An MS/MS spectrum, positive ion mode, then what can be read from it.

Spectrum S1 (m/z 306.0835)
Dominant (above 40% of base peak):
116.002, 119.061, 136.086 [C7H10N3+], 171.007 [C5H4ClN4O+]
Intermediate (10-40%):
108.043 [C6H6NO+], 118.000, 143.011 [C4H4ClN4+], 145.013, 173.000, 189.015
What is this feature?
N=C(NC(=O)c1nc(Cl)c(N)nc1N)Nc1ccccc1 or a close isomer (C12H12ClN7O, [M+H]+). Likely class: Diazines. Estimated probability 0.94. Retention 3.3 min.
Candidates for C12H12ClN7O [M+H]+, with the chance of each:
  N=C(NC(=O)c1nc(Cl)c(N)nc1N)Nc1ccccc1: 0.38
  something else: 0.62

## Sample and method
Mass spectrometer: maXis
Study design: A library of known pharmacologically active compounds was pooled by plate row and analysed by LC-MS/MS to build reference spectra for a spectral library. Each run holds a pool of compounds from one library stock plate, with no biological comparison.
This injection: dose: 10 µM; extract: methanol; run type: standard
Dataset: NIH Pharmacologically Active Library
